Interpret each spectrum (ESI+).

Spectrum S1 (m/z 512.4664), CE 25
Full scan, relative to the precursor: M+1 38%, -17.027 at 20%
512.465 100 C31H62NO4+ (precursor)
85.029 45 C4H5O2+
453.393 8 C28H53O4+
256.263 2
Result: Lipid: CAR 24:0 (C31H61NO4, [M+H]+). RT = 7.4 min

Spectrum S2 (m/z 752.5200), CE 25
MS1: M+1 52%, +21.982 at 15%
184.073 100 C5H15NO4P+
752.522 5 C42H75NO8P+ (precursor)
Result: [M+H]+ of PC 34:5, C42H74NO8P. RT = 7.4 min

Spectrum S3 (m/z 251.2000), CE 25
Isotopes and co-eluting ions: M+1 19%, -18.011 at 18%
251.200 100 C16H27O2+ (precursor)
233.189 23 C16H25O+
215.179 22 C16H23+
121.101 12 C9H13+
95.086 10 C7H11+
135.080 10 C9H11O+
81.070 9 C6H9+
107.086 8 C8H11+
133.101 8 C10H13+
113.096 7 C7H13O+
127.112 7 C8H15O+
119.086 7 C9H11+
93.070 7 C7H9+
97.065 6 C6H9O+
Result: Composition C16H27O2+; not identified further. RT = 7.4 min

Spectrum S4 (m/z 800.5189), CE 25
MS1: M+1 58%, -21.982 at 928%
617.452 100 C32H67NaO7P+
184.073 77
741.445 43 C41H67NaO8P+
800.515 37 C44H76NNaO8P+ (precursor)
146.981 37 C2H5NaO4P+
86.097 18 C5H12N+
595.472 8
311.257 4 C19H35O3+
Result: Ion C44H76NNaO8P+, likely [M+Na]+ of C44H76NO8P; structure open. RT = 7.4 min

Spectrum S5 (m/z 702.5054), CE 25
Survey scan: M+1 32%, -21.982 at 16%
184.073 100 C5H15NO4P+
702.504 5 C38H73NO8P+ (precursor)
Result: Ion C38H73NO8P+, likely [M+H]+ of C38H72NO8P; structure open. Likely class: Glycerophospholipids. RT = 7.4 min

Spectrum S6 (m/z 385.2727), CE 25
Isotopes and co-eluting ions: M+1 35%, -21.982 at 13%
385.273 100 C25H37O3+ (precursor)
93.070 31 C7H9+
91.054 27 C7H7+
95.086 26 C7H11+
81.070 25 C6H9+
79.055 25 C6H7+
119.085 21 C9H11+
105.070 19 C8H9+
107.086 18 C8H11+
131.085 16 C10H11+
133.101 15 C10H13+
121.101 13 C9H13+
117.070 13 C9H9+
145.101 13 C11H13+
Result: Composition C25H37O3+; not identified further. RT = 7.5 min

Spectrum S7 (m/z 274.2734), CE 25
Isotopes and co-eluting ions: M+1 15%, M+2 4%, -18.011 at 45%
274.273 100 C16H36NO2+ (precursor)
256.263 1 C16H34NO+
90.977 1
106.086 1 C4H12NO2+
Result: Composition C16H36NO2+; not identified further. RT = 7.5 min.
Candidates, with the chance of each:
- 0.30 Palmitic acid, CCCCCCCCCCCCCCCC(=O)O as [M+NH4]+
- 0.05 Lauryldiethanolamine, CCCCCCCCCCCCN(CCO)CCO as [M+H]+
- 0.65 something else

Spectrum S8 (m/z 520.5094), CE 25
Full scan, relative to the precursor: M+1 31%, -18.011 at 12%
502.497 100 C34H64NO+
264.268 85 C18H34N+
520.508 83 C34H66NO2+ (precursor)
280.263 30 C18H34NO+
282.279 15 C18H36NO+
121.101 7 C9H13+
252.268 7 C17H34N+
363.173 6
256.264 6 C16H34NO+
95.086 6 C7H11+
83.086 6 C6H11+
135.117 5 C10H15+
81.070 5 C6H9+
97.102 5 C7H13+
Result: Composition C34H66NO2+; not identified further. Likely class: Sphingolipids. RT = 7.5 min

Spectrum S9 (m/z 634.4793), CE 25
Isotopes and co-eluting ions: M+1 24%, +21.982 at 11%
184.073 100 C5H15NO4P+
104.107 71 C5H14NO+
634.479 55 C34H69NO7P+ (precursor)
616.468 14
86.097 4 C5H12N+
Result: Ion C34H69NO7P+, likely [M+H]+ of C34H68NO7P; structure open. RT = 7.5 min

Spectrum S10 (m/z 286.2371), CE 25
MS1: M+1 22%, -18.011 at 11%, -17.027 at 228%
251.200 100 C16H27O2+
269.211 73 C16H29O3+
141.127 17 C9H17O+
223.205 13
233.189 12
155.142 11 C10H19O+
215.179 9 C16H23+
205.194 9 C15H25+
220.906 7
95.086 7 C7H11+
226.181 6 C13H24NO2+
81.070 6 C6H9+
121.101 4 C9H13+
Result: Ion C16H32NO3+, likely [M+NH4]+ of C16H28O3; structure open. RT = 7.5 min

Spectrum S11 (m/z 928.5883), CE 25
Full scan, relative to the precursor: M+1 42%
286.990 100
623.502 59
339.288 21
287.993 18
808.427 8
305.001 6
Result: Not annotated. RT = 7.5 min

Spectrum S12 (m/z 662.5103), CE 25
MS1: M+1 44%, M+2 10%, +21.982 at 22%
184.073 100 C5H15NO4P+
662.511 5 C36H73NO7P+ (precursor)
Result: Lipid: PC O-28:1 (C36H72NO7P, [M+H]+). RT = 7.5 min

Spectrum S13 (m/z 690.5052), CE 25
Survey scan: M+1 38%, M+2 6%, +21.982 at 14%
184.073 100 C5H15NO4P+
690.506 5 C37H73NO8P+ (precursor)
Result: Composition C37H73NO8P+; not identified further. Likely class: Glycerophospholipids. RT = 7.5 min

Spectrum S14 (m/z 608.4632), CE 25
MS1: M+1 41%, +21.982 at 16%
184.073 100 C5H15NO4P+
104.107 76 C5H14NO+
608.464 56 C32H67NO7P+ (precursor)
590.453 15 C32H65NO6P+
496.269 9
552.332 5
86.097 5 C5H12N+
Result: [M+H]+ of LPC 24:0, C32H66NO7P (rule-based lipid annotation). RT = 7.5 min

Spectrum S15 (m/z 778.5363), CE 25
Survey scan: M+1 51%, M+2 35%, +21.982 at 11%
184.073 100 C5H15NO4P+
778.537 5 C44H77NO8P+ (precursor)
Result: Ion C44H77NO8P+, likely [M+H]+ of C44H76NO8P; structure open. Likely class: Glycerophospholipids. RT = 7.5 min

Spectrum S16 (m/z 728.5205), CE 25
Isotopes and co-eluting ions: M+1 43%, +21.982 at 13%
184.073 100 C5H15NO4P+
728.521 5 C40H75NO8P+ (precursor)
Result: [M+H]+ of PC 32:3, C40H74NO8P. RT = 7.5 min

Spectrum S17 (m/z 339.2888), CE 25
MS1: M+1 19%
339.289 100 C21H39O3+ (precursor)
95.086 12 C7H11+
83.086 12 C6H11+
97.101 10 C7H13+
81.070 10 C6H9+
109.101 8 C8H13+
121.101 7 C9H13+
135.117 7 C10H15+
111.117 5 C8H15+
149.132 4 C11H17+
123.117 4 C9H15+
265.252 3 C18H33O+
107.086 3 C8H11+
85.102 3 C6H13+
Result: Composition C21H39O3+; not identified further. Likely class: Glycerolipids. Possibly formed in the source. RT = 7.5 min

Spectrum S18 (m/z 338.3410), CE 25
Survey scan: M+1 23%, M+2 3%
338.341 100 C22H44NO+ (precursor)
321.315 26 C22H41O+
303.304 22 C22H39+
83.086 18 C6H11+
97.101 18 C7H13+
95.086 14 C7H11+
135.117 13 C10H15+
81.070 11 C6H9+
111.117 11 C8H15+
121.101 10 C9H13+
149.132 9 C11H17+
109.101 9 C8H13+
114.091 8 C6H12NO+
100.076 6 C5H10NO+
Result: Ion C22H44NO+, likely [M+H]+ of C22H43NO; structure open. RT = 7.5 min

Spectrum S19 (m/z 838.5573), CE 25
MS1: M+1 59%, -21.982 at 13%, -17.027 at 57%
339.289 100 C21H39O3+
184.073 47 C5H15NO4P+
385.273 41 C18H42O6P+
301.863 4
81.070 4 C6H9+
Result: Ion C46H81NO10P+, likely [M+H]+ of C46H80NO10P; structure open. Likely class: Glycerophospholipids. RT = 7.5 min

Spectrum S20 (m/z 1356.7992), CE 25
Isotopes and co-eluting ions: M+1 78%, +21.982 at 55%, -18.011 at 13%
204.086 100 C8H14NO5+
264.268 41 C18H34N+
186.076 37 C8H12NO4+
520.508 27
274.091 16 C11H16NO7+
126.055 13 C6H8NO2+
138.055 11 C7H8NO2+
366.139 10 C14H24NO10+
144.065 9 C6H10NO3+
292.102 8
682.563 7
168.065 6 C8H10NO3+
502.497 6 C34H64NO+
282.279 4 C18H36NO+
Result: Ion C65H118N3O26+, likely [M+H]+ of C65H117N3O26; structure open. RT = 7.5 min.
Candidates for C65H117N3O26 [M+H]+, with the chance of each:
- 0.48 GM2 d18:1/16:0, CCCCCCCCCCCCCC=CC(O)C(COC1OC(CO)C(OC2OC(CO)C(OC3OC(CO)C(O)C(O)C3NC(C)=O)C(OC3(C(=O)O)CC(O)C(NC(C)=O)C(C(O)C(O)CO)O3)C2O)C(O)C1O)NC(=O)CCCCCCCCCCCCCCC
- 0.05 CCCCCCCCCCCCCC=CC(O)C(COC1OC(CO)C(OC2OC(CO)C(OC3OC(COC4(C(=O)O)CC(O)C(NC(C)=O)C(C(O)C(O)CO)O4)C(O)C(O)C3NC(C)=O)C(O)C2O)C(O)C1O)NC(=O)CCCCCCCCCCCCCCC
- 0.47 something else

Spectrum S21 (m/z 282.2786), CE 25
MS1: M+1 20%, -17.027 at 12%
282.278 100 C18H36NO+ (precursor)
247.241 19 C18H31+
265.252 17 C18H33O+
97.101 11 C7H13+
83.086 9 C6H11+
135.117 8 C10H15+
95.086 7 C7H11+
111.117 7 C8H15+
114.091 6 C6H12NO+
149.132 6 C11H17+
81.070 5 C6H9+
109.101 5 C8H13+
121.101 5 C9H13+
163.148 5
Result: Composition C18H36NO+; not identified further. Likely class: Fatty Acyls. RT = 7.5 min

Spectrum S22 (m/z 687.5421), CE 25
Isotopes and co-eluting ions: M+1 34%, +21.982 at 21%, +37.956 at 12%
184.073 100 C5H15NO4P+
Result: Level 3: SM 33:2;O2 | C38H75N2O6P | [M+H]+. RT = 7.5 min

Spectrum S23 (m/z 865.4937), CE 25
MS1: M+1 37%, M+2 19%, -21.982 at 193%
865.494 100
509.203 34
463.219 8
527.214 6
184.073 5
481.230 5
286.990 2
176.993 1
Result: Not annotated. RT = 7.5 min

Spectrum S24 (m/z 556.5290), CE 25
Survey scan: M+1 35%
556.529 100 C34H70NO4+ (precursor)
256.263 18 C16H34NO+
538.520 2 C34H68NO3+
228.232 2 C14H30NO+
283.263 2 C18H35O2+
Result: Composition C34H70NO4+; not identified further. RT = 7.5 min

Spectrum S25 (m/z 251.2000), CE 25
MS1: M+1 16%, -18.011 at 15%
251.200 100 C16H27O2+ (precursor)
233.190 23 C16H25O+
215.179 23 C16H23+
121.101 12 C9H13+
135.080 12 C9H11O+
95.086 10 C7H11+
81.070 9 C6H9+
133.101 9 C10H13+
107.086 8 C8H11+
109.101 7 C8H13+
135.117 7 C10H15+
113.096 7 C7H13O+
93.070 7 C7H9+
119.086 7 C9H11+
Result: Composition C16H27O2+; not identified further. RT = 7.5 min

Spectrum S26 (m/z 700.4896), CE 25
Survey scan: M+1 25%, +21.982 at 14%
184.073 100 C5H15NO4P+
700.486 7 C38H71NO8P+ (precursor)
Result: phosphatidylcholine; PC 30:3; C38H70NO8P; [M+H]+. RT = 7.5 min

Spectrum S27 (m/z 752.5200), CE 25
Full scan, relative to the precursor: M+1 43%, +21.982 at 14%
184.073 100 C5H15NO4P+
752.519 7 C42H75NO8P+ (precursor)
86.097 4 C5H12N+
Result: Fragments are those of a phosphatidylcholine. Mass fits PC 34:5, C42H74NO8P, as [M+H]+. RT = 7.5 min

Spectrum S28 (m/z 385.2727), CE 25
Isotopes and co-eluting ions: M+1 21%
385.272 100 C25H37O3+ (precursor)
93.070 33 C7H9+
79.055 29 C6H7+
91.054 28 C7H7+
95.086 26 C7H11+
81.070 26 C6H9+
119.085 25 C9H11+
105.070 22 C8H9+
131.085 19 C10H11+
107.086 18 C8H11+
117.070 14 C9H9+
145.101 14 C11H13+
133.101 13 C10H13+
121.101 10 C9H13+
Result: Composition C25H37O3+; not identified further. RT = 7.6 min

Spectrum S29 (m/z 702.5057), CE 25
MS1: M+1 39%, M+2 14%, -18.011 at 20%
184.073 100 C5H15NO4P+
702.504 6 C38H73NO8P+ (precursor)
Result: Lipid: PC 30:2 (C38H72NO8P, [M+H]+). RT = 7.6 min

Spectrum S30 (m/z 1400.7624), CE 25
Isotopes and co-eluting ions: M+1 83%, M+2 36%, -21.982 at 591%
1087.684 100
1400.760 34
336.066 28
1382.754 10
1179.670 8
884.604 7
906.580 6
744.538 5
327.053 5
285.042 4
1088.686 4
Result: Unassigned. RT = 7.6 min

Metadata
Source: Homo sapiens
Mass spectrometer: ABI Sciex 6600 TripleTOF
Material: Cultured cells
Genotype: circLARP2 knockout
Strain: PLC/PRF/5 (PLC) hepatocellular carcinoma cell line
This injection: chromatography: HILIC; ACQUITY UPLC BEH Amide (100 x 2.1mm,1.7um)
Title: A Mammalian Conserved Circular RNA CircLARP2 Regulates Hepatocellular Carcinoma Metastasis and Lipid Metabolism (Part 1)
